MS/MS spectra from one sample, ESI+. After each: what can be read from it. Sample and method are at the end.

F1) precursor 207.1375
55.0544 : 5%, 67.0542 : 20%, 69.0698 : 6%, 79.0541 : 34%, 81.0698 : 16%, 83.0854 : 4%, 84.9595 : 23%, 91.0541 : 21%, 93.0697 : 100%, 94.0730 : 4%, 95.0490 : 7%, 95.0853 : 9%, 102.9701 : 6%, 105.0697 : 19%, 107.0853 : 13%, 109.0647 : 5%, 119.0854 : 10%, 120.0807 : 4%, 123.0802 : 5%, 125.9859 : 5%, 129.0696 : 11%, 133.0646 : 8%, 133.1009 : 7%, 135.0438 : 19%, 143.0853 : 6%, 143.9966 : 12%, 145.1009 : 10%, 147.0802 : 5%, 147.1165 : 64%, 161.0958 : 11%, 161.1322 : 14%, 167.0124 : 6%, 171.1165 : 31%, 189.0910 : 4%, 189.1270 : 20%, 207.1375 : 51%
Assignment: Ion formula C13H19O2+; adduct and structure open. It comes off at 400 s.
Fragment ions: 207.1375 C13H19O2+ precursor | 189.1270 C13H17O+ (loss of H2O) | 171.1165 C13H15+ (loss of 2 H2O) | 161.1322 C12H17+ (loss of CH2O2) | 161.0958 C11H13O+ (loss of C2H6O) | 147.1165 C11H15+ (loss of C2H4O2) | 147.0802 C10H11O+ (loss of C3H8O) | 145.1009 C11H13+ (loss of C2H6O2) | 143.0853 C11H11+ (loss of C2H8O2) | 135.0438 C8H7O2+ (loss of C5H12) | 133.1009 C10H13+ (loss of C3H6O2) | 133.0646 C9H9O+ (loss of C4H10O) | 129.0696 C10H9+ (loss of C3H10O2) | 123.0802 C8H11O+ (loss of C5H8O) | 119.0854 C9H11+ (loss of C4H8O2) | 109.0647 C7H9O+ (loss of C6H10O) | 107.0853 C8H11+ | 105.0697 C8H9+ | 95.0853 C7H11+ | 95.0490 C6H7O+ | 93.0697 C7H9+ | 91.0541 C7H7+ | 83.0854 C6H11+ | 81.0698 C6H9+ | 79.0541 C6H7+ | 69.0698 C5H9+ | 67.0542 C5H7+ | 55.0544 C4H7+

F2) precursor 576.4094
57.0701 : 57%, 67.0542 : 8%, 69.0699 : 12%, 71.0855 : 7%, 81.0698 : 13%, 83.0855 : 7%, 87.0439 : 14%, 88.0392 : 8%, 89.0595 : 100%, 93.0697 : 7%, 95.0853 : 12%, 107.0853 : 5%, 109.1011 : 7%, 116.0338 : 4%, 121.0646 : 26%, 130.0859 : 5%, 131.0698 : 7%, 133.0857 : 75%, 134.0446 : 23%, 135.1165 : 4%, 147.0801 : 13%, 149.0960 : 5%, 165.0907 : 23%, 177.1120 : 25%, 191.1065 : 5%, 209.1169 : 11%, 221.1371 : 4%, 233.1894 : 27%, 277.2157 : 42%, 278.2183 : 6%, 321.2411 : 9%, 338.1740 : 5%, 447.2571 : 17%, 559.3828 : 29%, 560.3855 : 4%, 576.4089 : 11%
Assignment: Ion formula C30H58NO9+; adduct and structure open. It comes off at 401 s.
Fragment ions: 576.4089 C30H58NO9+ precursor | 559.3828 C30H55O9+ (loss of NH3) | 447.2571 C22H39O9+ | 277.2157 C18H29O2+ | 233.1894 C16H25O+ | 209.1169 C12H17O3+ | 191.1065 C12H15O2+ | 177.1120 C8H17O4+ | 165.0907 C10H13O2+ | 149.0960 C10H13O+ | 147.0801 C10H11O+ | 133.0857 C6H13O3+ | 131.0698 C6H11O3+ | 121.0646 C8H9O+ | 109.1011 C8H13+ | 107.0853 C8H11+ | 95.0853 C7H11+ | 93.0697 C7H9+ | 89.0595 C4H9O2+ | 87.0439 C4H7O2+ | 83.0855 C6H11+ | 81.0698 C6H9+ | 71.0855 C5H11+ | 69.0699 C5H9+ | 67.0542 C5H7+ | 57.0701 C4H9+

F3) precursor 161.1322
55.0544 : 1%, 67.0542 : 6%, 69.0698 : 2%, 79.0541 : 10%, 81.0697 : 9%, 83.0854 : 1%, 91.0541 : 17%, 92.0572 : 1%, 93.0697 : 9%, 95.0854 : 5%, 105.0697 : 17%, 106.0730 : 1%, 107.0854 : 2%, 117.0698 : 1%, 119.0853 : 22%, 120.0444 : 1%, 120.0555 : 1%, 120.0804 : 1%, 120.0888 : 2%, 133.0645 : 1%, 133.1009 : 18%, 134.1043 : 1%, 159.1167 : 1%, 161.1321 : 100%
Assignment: Ion formula C12H17+; adduct and structure open. It comes off at 402 s.
Fragment ions: 161.1321 C12H17+ precursor | 133.1009 C10H13+ (loss of C2H4) | 119.0853 C9H11+ (loss of C3H6) | 117.0698 C9H9+ (loss of C3H8) | 107.0854 C8H11+ (loss of C4H6) | 105.0697 C8H9+ (loss of C4H8) | 95.0854 C7H11+ (loss of C5H6) | 93.0697 C7H9+ (loss of C5H8) | 91.0541 C7H7+ (loss of C5H10) | 83.0854 C6H11+ (loss of C6H6) | 81.0697 C6H9+ (loss of C6H8) | 79.0541 C6H7+ (loss of C6H10) | 69.0698 C5H9+ (loss of C7H8) | 67.0542 C5H7+ (loss of C7H10) | 55.0544 C4H7+

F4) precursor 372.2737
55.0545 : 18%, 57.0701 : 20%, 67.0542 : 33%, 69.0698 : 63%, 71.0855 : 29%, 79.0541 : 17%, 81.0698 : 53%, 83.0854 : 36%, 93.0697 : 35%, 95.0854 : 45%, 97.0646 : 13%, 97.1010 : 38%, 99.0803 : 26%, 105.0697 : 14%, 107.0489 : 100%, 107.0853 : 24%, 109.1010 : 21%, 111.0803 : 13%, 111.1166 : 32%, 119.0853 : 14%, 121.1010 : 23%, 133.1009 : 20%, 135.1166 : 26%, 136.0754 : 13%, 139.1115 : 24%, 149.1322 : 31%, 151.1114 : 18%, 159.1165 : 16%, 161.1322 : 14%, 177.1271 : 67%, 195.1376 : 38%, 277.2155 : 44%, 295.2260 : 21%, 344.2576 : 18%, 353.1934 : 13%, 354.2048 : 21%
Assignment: Ion formula C20H38NO5+; adduct and structure open. It comes off at 404 s.
Fragment ions: 295.2260 C18H31O3+ (loss of C2H7NO2) | 277.2155 C18H29O2+ (loss of C2H9NO3) | 195.1376 C12H19O2+ | 177.1271 C12H17O+ | 161.1322 C12H17+ | 159.1165 C12H15+ | 151.1114 C10H15O+ | 149.1322 C11H17+ | 139.1115 C9H15O+ | 135.1166 C10H15+ | 133.1009 C10H13+ | 121.1010 C9H13+ | 119.0853 C9H11+ | 111.1166 C8H15+ | 111.0803 C7H11O+ | 109.1010 C8H13+ | 107.0853 C8H11+ | 107.0489 C7H7O+ | 105.0697 C8H9+ | 99.0803 C6H11O+ | 97.1010 C7H13+ | 97.0646 C6H9O+ | 95.0854 C7H11+ | 93.0697 C7H9+ | 83.0854 C6H11+ | 81.0698 C6H9+ | 79.0541 C6H7+ | 71.0855 C5H11+ | 69.0698 C5H9+ | 67.0542 C5H7+ | 57.0701 C4H9+ | 55.0545 C4H7+

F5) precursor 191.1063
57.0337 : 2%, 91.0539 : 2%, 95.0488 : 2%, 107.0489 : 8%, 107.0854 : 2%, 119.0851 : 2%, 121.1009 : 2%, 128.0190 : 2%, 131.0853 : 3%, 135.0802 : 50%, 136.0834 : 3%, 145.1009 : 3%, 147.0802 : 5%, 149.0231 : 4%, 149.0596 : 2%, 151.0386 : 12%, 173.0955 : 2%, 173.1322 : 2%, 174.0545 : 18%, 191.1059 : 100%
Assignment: Ion formula C12H15O2+; adduct and structure open. It comes off at 404 s.
Fragment ions: 191.1059 C12H15O2+ precursor | 173.0955 C12H13O+ (loss of H2O) | 147.0802 C10H11O+ (loss of C2H4O) | 145.1009 C11H13+ (loss of CH2O2) | 135.0802 C9H11O+ (loss of C3H4O) | 131.0853 C10H11+ (loss of C2H4O2) | 121.1009 C9H13+ (loss of C3H2O2) | 119.0851 C9H11+ (loss of C3H4O2) | 107.0854 C8H11+ (loss of C4H4O2) | 107.0489 C7H7O+ (loss of C5H8O) | 91.0539 C7H7+ | 57.0337 C3H5O+

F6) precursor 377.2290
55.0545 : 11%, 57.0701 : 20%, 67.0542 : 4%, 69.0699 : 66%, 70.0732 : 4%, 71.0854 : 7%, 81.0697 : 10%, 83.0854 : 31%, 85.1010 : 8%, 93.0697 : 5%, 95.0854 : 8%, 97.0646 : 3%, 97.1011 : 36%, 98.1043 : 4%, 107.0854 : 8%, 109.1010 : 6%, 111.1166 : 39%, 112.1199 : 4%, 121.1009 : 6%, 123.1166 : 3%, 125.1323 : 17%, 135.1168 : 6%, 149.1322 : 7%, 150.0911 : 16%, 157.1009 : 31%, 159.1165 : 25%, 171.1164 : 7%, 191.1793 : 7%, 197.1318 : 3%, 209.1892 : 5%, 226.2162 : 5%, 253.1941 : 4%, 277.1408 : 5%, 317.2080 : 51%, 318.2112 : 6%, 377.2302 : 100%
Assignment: C20H34NaO5+; most likely C20H34O5 as [M+Na]+. No structure assigned. It comes off at 405 s.
Fragment ions: 377.2302 C20H34NaO5+ precursor | 317.2080 C18H30NaO3+ (loss of C2H4O2) | 277.1408 C14H22NaO4+ | 253.1941 C19H25+ | 209.1892 C14H25O+ | 197.1318 C15H17+ | 191.1793 C14H23+ | 171.1164 C13H15+ | 159.1165 C12H15+ | 157.1009 C12H13+ | 149.1322 C11H17+ | 135.1168 C10H15+ | 125.1323 C9H17+ | 123.1166 C9H15+ | 121.1009 C9H13+ | 111.1166 C8H15+ | 109.1010 C8H13+ | 107.0854 C8H11+ | 97.1011 C7H13+ | 97.0646 C6H9O+ | 95.0854 C7H11+ | 93.0697 C7H9+ | 85.1010 C6H13+ | 83.0854 C6H11+ | 81.0697 C6H9+ | 71.0854 C5H11+ | 69.0699 C5H9+ | 67.0542 C5H7+ | 57.0701 C4H9+ | 55.0545 C4H7+

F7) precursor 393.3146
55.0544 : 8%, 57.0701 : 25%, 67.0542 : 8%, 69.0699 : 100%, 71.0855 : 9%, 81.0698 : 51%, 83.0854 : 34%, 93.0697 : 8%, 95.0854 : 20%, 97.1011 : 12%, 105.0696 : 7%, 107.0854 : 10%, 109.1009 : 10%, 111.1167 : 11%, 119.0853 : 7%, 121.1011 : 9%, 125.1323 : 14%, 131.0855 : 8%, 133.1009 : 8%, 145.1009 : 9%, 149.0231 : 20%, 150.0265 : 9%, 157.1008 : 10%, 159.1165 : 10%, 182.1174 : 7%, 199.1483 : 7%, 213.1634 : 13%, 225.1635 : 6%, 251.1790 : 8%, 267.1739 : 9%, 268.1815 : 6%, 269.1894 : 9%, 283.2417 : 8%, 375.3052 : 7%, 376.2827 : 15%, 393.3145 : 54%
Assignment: Ion formula C28H41O+; adduct and structure open. It comes off at 406 s.
Possible structures for C28H44O3 [M+H-2H2O]+ (probability): 3beta,5alpha-dihydroxyergosta-7,22-dien-6-one, CC(C)C(C)C=CC(C)C1CCC2C3=CC(=O)C4(O)CC(O)CCC4(C)C3CCC21C (0.05) | CC(C)C(C)C=CC(C)C1CCC2C3=CC(O)C45CC(O)CCC4(C)C3(CCC21C)O5 (0.05) | CC(C)C(C)C=CC(C)C1CCC2C3(O)C=CC4(O)CC(O)CCC4(C)C3=CCC12C (0.04) | none of these (0.86)
Fragment ions: 393.3145 C28H41O+ precursor | 375.3052 C28H39+ (loss of H2O) | 283.2417 C21H31+ | 269.1894 C19H25O+ | 267.1739 C19H23O+ | 251.1790 C19H23+ | 225.1635 C17H21+ | 213.1634 C16H21+ | 199.1483 C15H19+ | 159.1165 C12H15+ | 157.1008 C12H13+ | 145.1009 C11H13+ | 133.1009 C10H13+ | 131.0855 C10H11+ | 125.1323 C9H17+ | 121.1011 C9H13+ | 119.0853 C9H11+ | 111.1167 C8H15+ | 109.1009 C8H13+ | 107.0854 C8H11+ | 105.0696 C8H9+ | 97.1011 C7H13+ | 95.0854 C7H11+ | 93.0697 C7H9+ | 83.0854 C6H11+ | 81.0698 C6H9+ | 71.0855 C5H11+ | 69.0699 C5H9+ | 67.0542 C5H7+ | 57.0701 C4H9+ | 55.0544 C4H7+

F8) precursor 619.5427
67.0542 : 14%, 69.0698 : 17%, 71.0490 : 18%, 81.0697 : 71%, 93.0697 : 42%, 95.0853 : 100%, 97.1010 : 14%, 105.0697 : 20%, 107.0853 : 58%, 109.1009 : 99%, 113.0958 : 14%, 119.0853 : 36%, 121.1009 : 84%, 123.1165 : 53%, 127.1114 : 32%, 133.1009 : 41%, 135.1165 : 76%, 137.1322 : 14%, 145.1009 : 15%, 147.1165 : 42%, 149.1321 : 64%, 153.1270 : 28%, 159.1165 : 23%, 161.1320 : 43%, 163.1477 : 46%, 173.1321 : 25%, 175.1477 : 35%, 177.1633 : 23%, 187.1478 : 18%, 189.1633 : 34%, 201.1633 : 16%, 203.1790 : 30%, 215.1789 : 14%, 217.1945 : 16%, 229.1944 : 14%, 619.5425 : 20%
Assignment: Precursor ion composition C43H71O2+; no structure assigned. It comes off at 407 s.
Fragment ions: 619.5425 C43H71O2+ precursor | 229.1944 C17H25+ | 217.1945 C16H25+ | 215.1789 C16H23+ | 203.1790 C15H23+ | 201.1633 C15H21+ | 189.1633 C14H21+ | 187.1478 C14H19+ | 177.1633 C13H21+ | 175.1477 C13H19+ | 173.1321 C13H17+ | 163.1477 C12H19+ | 161.1320 C12H17+ | 159.1165 C12H15+ | 153.1270 C10H17O+ | 149.1321 C11H17+ | 147.1165 C11H15+ | 145.1009 C11H13+ | 137.1322 C10H17+ | 135.1165 C10H15+ | 133.1009 C10H13+ | 127.1114 C8H15O+ | 123.1165 C9H15+ | 121.1009 C9H13+ | 119.0853 C9H11+ | 113.0958 C7H13O+ | 109.1009 C8H13+ | 107.0853 C8H11+ | 105.0697 C8H9+ | 97.1010 C7H13+ | 95.0853 C7H11+ | 93.0697 C7H9+ | 81.0697 C6H9+ | 71.0490 C4H7O+ | 69.0698 C5H9+ | 67.0542 C5H7+

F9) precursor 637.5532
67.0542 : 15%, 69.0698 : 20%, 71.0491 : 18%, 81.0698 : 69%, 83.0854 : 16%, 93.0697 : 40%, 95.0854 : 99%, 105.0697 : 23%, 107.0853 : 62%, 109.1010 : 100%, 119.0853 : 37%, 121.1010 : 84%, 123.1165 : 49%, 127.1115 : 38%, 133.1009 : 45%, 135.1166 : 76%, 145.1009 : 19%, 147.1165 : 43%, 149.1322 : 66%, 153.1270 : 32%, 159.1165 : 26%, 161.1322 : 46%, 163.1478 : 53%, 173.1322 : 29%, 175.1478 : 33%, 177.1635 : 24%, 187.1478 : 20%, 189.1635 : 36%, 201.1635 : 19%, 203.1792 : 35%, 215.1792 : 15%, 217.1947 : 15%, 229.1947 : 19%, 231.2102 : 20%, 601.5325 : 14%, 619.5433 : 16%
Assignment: C43H73O3+ fits the precursor and fragments; [M+H]+ of C43H72O3. Structure not assigned. It comes off at 408 s.
Fragment ions: 619.5433 C43H71O2+ (loss of H2O) | 601.5325 C43H69O+ (loss of 2 H2O) | 231.2102 C17H27+ | 229.1947 C17H25+ | 217.1947 C16H25+ | 215.1792 C16H23+ | 203.1792 C15H23+ | 201.1635 C15H21+ | 189.1635 C14H21+ | 187.1478 C14H19+ | 177.1635 C13H21+ | 175.1478 C13H19+ | 173.1322 C13H17+ | 163.1478 C12H19+ | 161.1322 C12H17+ | 159.1165 C12H15+ | 153.1270 C10H17O+ | 149.1322 C11H17+ | 147.1165 C11H15+ | 145.1009 C11H13+ | 135.1166 C10H15+ | 133.1009 C10H13+ | 127.1115 C8H15O+ | 123.1165 C9H15+ | 121.1010 C9H13+ | 119.0853 C9H11+ | 109.1010 C8H13+ | 107.0853 C8H11+ | 105.0697 C8H9+ | 95.0854 C7H11+ | 93.0697 C7H9+ | 83.0854 C6H11+ | 81.0698 C6H9+ | 71.0491 C4H7O+ | 69.0698 C5H9+ | 67.0542 C5H7+

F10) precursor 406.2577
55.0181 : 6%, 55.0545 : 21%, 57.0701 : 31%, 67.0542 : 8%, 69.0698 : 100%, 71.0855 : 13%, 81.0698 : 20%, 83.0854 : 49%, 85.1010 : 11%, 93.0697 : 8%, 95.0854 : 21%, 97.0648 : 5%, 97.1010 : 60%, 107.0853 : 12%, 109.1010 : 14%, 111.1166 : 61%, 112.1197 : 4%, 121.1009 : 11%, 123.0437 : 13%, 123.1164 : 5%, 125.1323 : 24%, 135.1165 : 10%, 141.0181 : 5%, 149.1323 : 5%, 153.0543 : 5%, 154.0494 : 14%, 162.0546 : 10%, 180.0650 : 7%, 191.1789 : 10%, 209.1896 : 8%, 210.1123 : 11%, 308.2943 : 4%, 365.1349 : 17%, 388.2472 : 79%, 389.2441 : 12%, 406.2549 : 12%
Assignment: Ion formula C23H36NO5+; adduct and structure open. It comes off at 408 s.
Fragment ions: 406.2549 C23H36NO5+ precursor | 388.2472 C23H34NO4+ (loss of H2O) | 210.1123 C11H16NO3+ | 209.1896 C14H25O+ | 191.1789 C14H23+ | 180.0650 C9H10NO3+ | 162.0546 C9H8NO2+ | 154.0494 C7H8NO3+ | 153.0543 C8H9O3+ | 149.1323 C11H17+ | 141.0181 C6H5O4+ | 135.1165 C10H15+ | 125.1323 C9H17+ | 123.1164 C9H15+ | 123.0437 C7H7O2+ | 121.1009 C9H13+ | 111.1166 C8H15+ | 109.1010 C8H13+ | 107.0853 C8H11+ | 97.1010 C7H13+ | 97.0648 C6H9O+ | 95.0854 C7H11+ | 93.0697 C7H9+ | 85.1010 C6H13+ | 83.0854 C6H11+ | 81.0698 C6H9+ | 71.0855 C5H11+ | 69.0698 C5H9+ | 67.0542 C5H7+ | 57.0701 C4H9+ | 55.0545 C4H7+ | 55.0181 C3H3O+

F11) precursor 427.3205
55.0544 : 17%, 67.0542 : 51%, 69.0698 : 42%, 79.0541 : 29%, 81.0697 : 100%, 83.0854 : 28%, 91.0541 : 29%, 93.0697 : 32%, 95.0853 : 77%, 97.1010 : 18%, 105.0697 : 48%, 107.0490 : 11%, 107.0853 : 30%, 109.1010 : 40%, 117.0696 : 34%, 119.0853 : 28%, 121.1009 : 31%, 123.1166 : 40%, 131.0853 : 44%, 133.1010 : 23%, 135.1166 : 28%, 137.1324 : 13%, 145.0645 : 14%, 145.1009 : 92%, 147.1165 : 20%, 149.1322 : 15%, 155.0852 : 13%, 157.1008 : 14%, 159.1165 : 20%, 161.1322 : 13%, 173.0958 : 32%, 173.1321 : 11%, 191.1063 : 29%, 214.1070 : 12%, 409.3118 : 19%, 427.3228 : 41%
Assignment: Ion formula C28H43O3+; adduct and structure open. It comes off at 410 s.
Fragment ions: 427.3228 C28H43O3+ precursor | 191.1063 C12H15O2+ | 173.1321 C13H17+ | 173.0958 C12H13O+ | 161.1322 C12H17+ | 159.1165 C12H15+ | 157.1008 C12H13+ | 155.0852 C12H11+ | 149.1322 C11H17+ | 147.1165 C11H15+ | 145.1009 C11H13+ | 145.0645 C10H9O+ | 137.1324 C10H17+ | 135.1166 C10H15+ | 133.1010 C10H13+ | 131.0853 C10H11+ | 123.1166 C9H15+ | 121.1009 C9H13+ | 119.0853 C9H11+ | 117.0696 C9H9+ | 109.1010 C8H13+ | 107.0853 C8H11+ | 107.0490 C7H7O+ | 105.0697 C8H9+ | 97.1010 C7H13+ | 95.0853 C7H11+ | 93.0697 C7H9+ | 91.0541 C7H7+ | 83.0854 C6H11+ | 81.0697 C6H9+ | 79.0541 C6H7+ | 69.0698 C5H9+ | 67.0542 C5H7+ | 55.0544 C4H7+

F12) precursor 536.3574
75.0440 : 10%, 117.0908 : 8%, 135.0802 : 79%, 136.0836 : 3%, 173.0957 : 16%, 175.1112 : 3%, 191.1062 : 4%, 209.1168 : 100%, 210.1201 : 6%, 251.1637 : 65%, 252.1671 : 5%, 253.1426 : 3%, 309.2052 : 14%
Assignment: C30H50NO7+; most likely C30H46O7 as [M+NH4]+. No structure assigned. It comes off at 410 s.
Fragment ions: 309.2052 C18H29O4+ | 251.1637 C15H23O3+ | 209.1168 C12H17O3+ | 191.1062 C12H15O2+ | 173.0957 C12H13O+ | 135.0802 C9H11O+ | 117.0908 C6H13O2+ | 75.0440 C3H7O2+

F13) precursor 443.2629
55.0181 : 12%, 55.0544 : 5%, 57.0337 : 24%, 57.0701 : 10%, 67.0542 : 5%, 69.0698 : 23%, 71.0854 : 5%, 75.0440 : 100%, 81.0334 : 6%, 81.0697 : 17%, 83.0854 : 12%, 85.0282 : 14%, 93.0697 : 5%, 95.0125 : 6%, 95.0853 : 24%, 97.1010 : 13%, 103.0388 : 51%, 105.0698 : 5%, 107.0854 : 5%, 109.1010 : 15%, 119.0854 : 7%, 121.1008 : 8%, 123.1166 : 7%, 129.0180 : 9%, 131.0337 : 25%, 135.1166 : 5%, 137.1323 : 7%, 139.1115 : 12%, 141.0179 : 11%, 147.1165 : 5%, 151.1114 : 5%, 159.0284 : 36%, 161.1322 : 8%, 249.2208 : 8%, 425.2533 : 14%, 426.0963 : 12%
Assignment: Best ion formula, uncertain: C23H39O8+. It comes off at 410 s.
Fragment ions: 425.2533 C23H37O7+ (loss of H2O) | 249.2208 C17H29O+ | 161.1322 C12H17+ | 159.0284 C6H7O5+ | 151.1114 C10H15O+ | 147.1165 C11H15+ | 141.0179 C6H5O4+ | 139.1115 C9H15O+ | 137.1323 C10H17+ | 135.1166 C10H15+ | 131.0337 C5H7O4+ | 129.0180 C5H5O4+ | 123.1166 C9H15+ | 121.1008 C9H13+ | 119.0854 C9H11+ | 109.1010 C8H13+ | 107.0854 C8H11+ | 105.0698 C8H9+ | 103.0388 C4H7O3+ | 97.1010 C7H13+ | 95.0853 C7H11+ | 95.0125 C5H3O2+ | 93.0697 C7H9+ | 85.0282 C4H5O2+ | 83.0854 C6H11+ | 81.0697 C6H9+ | 81.0334 C5H5O+ | 75.0440 C3H7O2+ | 71.0854 C5H11+ | 69.0698 C5H9+ | 67.0542 C5H7+ | 57.0701 C4H9+ | 57.0337 C3H5O+ | 55.0544 C4H7+ | 55.0181 C3H3O+

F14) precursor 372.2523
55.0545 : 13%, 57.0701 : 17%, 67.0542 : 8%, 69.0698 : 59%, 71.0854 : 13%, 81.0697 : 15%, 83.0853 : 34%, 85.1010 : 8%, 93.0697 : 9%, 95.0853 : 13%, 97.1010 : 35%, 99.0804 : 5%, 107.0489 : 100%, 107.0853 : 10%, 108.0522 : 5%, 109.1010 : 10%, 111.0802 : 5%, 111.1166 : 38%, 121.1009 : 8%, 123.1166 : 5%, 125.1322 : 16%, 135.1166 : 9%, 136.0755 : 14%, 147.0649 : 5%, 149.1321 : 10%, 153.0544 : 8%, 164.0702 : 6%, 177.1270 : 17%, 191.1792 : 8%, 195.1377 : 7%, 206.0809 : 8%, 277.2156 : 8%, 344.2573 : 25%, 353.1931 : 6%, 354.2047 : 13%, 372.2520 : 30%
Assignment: C23H34NO3+; most likely C23H33NO3 as [M+H]+. No structure assigned. It comes off at 410 s.
Possible structures for C23H33NO3 [M+H]+ (probability): CCCCCCC=CCCCCCC1=NC(Cc2ccc(O)cc2)C(=O)O1 (in silico) (0.11) | none of these (0.89)
Fragment ions: 372.2520 C23H34NO3+ precursor | 344.2573 C22H34NO2+ (loss of CO) | 277.2156 C18H29O2+ (loss of C5H5NO) | 206.0809 C11H12NO3+ | 195.1377 C12H19O2+ | 191.1792 C14H23+ | 177.1270 C12H17O+ | 164.0702 C9H10NO2+ | 153.0544 C8H9O3+ | 149.1321 C11H17+ | 136.0755 C8H10NO+ | 135.1166 C10H15+ | 125.1322 C9H17+ | 123.1166 C9H15+ | 121.1009 C9H13+ | 111.1166 C8H15+ | 111.0802 C7H11O+ | 109.1010 C8H13+ | 107.0853 C8H11+ | 107.0489 C7H7O+ | 99.0804 C6H11O+ | 97.1010 C7H13+ | 95.0853 C7H11+ | 93.0697 C7H9+ | 85.1010 C6H13+ | 83.0853 C6H11+ | 81.0697 C6H9+ | 71.0854 C5H11+ | 69.0698 C5H9+ | 67.0542 C5H7+ | 57.0701 C4H9+ | 55.0545 C4H7+

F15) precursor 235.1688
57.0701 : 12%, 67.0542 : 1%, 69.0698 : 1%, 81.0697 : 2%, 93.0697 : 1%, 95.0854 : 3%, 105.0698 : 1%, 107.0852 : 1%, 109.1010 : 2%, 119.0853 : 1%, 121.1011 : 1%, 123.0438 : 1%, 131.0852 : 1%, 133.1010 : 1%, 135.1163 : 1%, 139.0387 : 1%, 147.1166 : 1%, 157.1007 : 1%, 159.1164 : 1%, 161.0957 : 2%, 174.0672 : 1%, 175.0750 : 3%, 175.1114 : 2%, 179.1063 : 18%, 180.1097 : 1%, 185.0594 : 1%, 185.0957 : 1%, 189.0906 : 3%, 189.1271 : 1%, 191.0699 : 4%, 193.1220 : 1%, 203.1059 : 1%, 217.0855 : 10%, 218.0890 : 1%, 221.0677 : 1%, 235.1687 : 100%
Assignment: C15H23O2+; most likely C15H22O2 as [M+H]+. No structure assigned. It comes off at 410 s.
Possible structures for C15H22O2 [M+H]+ (probability): 3,5-Ditert-butyl-4-hydroxybenzaldehyde, CC(C)(C)c1cc(C=O)cc(C(C)(C)C)c1O (0.38) | 3,5-Di-tert-butylsalicylaldehyde, CC(C)(C)c1cc(C=O)c(O)c(C(C)(C)C)c1 (0.19) | 3,5-Di-tert-butylbenzoic acid, CC(C)(C)c1cc(C(=O)O)cc(C(C)(C)C)c1 (0.04) | none of these (0.39)
Fragment ions: 235.1687 C15H23O2+ precursor | 193.1220 C12H17O2+ (loss of C3H6) | 189.1271 C13H17O+ (loss of C2H6O) | 179.1063 C11H15O2+ (loss of C4H8) | 175.1114 C12H15O+ (loss of C3H8O) | 161.0957 C11H13O+ (loss of C4H10O) | 159.1164 C12H15+ (loss of C3H8O2) | 157.1007 C12H13+ (loss of C3H10O2) | 147.1166 C11H15+ (loss of C4H8O2) | 135.1163 C10H15+ | 133.1010 C10H13+ | 131.0852 C10H11+ | 123.0438 C7H7O2+ | 121.1011 C9H13+ | 119.0853 C9H11+ | 109.1010 C8H13+ | 107.0852 C8H11+ | 105.0698 C8H9+ | 95.0854 C7H11+ | 93.0697 C7H9+ | 81.0697 C6H9+ | 69.0698 C5H9+ | 67.0542 C5H7+ | 57.0701 C4H9+

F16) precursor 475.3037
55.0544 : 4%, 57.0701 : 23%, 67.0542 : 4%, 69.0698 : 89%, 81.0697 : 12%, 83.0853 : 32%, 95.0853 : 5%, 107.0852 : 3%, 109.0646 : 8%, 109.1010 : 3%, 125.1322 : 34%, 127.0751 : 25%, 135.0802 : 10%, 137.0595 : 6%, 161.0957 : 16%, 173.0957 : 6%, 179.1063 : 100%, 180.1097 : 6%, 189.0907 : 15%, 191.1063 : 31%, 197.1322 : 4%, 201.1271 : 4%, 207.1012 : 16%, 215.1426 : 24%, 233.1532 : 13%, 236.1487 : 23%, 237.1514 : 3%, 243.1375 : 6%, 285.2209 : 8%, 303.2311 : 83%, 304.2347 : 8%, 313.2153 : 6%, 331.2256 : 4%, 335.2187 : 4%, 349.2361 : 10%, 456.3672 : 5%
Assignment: Ion formula C28H43O6+; adduct and structure open. It comes off at 411 s.
Fragment ions: 349.2361 C21H33O4+ | 331.2256 C21H31O3+ | 313.2153 C21H29O2+ | 303.2311 C20H31O2+ | 285.2209 C20H29O+ | 243.1375 C16H19O2+ | 233.1532 C15H21O2+ | 215.1426 C15H19O+ | 207.1012 C12H15O3+ | 201.1271 C14H17O+ | 197.1322 C15H17+ | 191.1063 C12H15O2+ | 189.0907 C12H13O2+ | 179.1063 C11H15O2+ | 173.0957 C12H13O+ | 161.0957 C11H13O+ | 137.0595 C8H9O2+ | 135.0802 C9H11O+ | 127.0751 C7H11O2+ | 125.1322 C9H17+ | 109.0646 C7H9O+ | 95.0853 C7H11+ | 83.0853 C6H11+ | 81.0697 C6H9+ | 69.0698 C5H9+ | 67.0542 C5H7+ | 57.0701 C4H9+

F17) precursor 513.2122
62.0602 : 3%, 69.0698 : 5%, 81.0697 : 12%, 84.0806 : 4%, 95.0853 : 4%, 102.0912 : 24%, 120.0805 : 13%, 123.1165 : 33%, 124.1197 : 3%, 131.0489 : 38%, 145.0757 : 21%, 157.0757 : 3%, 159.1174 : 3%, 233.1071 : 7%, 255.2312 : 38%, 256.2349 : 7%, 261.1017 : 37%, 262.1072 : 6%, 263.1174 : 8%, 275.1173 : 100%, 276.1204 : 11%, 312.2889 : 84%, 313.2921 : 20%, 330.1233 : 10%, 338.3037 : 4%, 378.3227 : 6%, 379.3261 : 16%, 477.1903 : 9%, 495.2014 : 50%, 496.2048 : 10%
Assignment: C29H29N4O5+; most likely C29H28N4O5 as [M+H]+. No structure assigned. It comes off at 411 s.
Fragment ions: 495.2014 C29H27N4O4+ (loss of H2O) | 477.1903 C29H25N4O3+ (loss of 2 H2O) | 330.1233 C20H16N3O2+ | 275.1173 C18H15N2O+ | 263.1174 C17H15N2O+ | 261.1017 C17H13N2O+ | 233.1071 C16H13N2+ | 145.0757 C9H9N2+ | 131.0489 C9H7O+ | 123.1165 C9H15+ | 120.0805 C8H10N+ | 102.0912 C5H12NO+ | 84.0806 C5H10N+ | 81.0697 C6H9+ | 69.0698 C5H9+

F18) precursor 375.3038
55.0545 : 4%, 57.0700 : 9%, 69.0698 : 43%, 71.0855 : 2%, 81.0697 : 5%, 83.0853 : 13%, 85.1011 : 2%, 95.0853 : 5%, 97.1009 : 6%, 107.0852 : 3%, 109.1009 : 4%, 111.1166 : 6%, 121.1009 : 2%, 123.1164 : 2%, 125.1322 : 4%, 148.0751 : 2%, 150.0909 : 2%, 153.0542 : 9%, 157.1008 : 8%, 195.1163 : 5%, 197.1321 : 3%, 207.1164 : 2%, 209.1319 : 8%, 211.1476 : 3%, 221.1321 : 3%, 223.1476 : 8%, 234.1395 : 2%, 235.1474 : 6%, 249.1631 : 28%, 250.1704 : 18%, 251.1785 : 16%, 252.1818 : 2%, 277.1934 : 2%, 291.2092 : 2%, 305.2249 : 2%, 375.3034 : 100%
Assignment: Ion formula C28H39+; adduct and structure open. It comes off at 412 s.
Fragment ions: 375.3034 C28H39+ precursor | 305.2249 C23H29+ (loss of C5H10) | 291.2092 C22H27+ (loss of C6H12) | 251.1785 C19H23+ | 250.1704 C19H22+• | 249.1631 C19H21+ | 235.1474 C18H19+ | 223.1476 C17H19+ | 221.1321 C17H17+ | 211.1476 C16H19+ | 209.1319 C16H17+ | 207.1164 C16H15+ | 197.1321 C15H17+ | 195.1163 C15H15+ | 157.1008 C12H13+ | 125.1322 C9H17+ | 123.1164 C9H15+ | 121.1009 C9H13+ | 111.1166 C8H15+ | 109.1009 C8H13+ | 107.0852 C8H11+ | 97.1009 C7H13+ | 95.0853 C7H11+ | 85.1011 C6H13+ | 83.0853 C6H11+ | 81.0697 C6H9+ | 71.0855 C5H11+ | 69.0698 C5H9+ | 57.0700 C4H9+ | 55.0545 C4H7+

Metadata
Study organism: Alternaria
MS platform: Q Exactive
Study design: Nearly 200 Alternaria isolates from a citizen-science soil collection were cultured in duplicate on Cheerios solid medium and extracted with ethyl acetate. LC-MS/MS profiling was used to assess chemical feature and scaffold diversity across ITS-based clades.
Extract: ethyl acetate
Material: fungal culture extract
Time: 3 weeks
Method: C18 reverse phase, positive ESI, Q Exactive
Data set: Chemical and Genetic Fungal Diversity
Tags: LCMS, ALTERNARIA
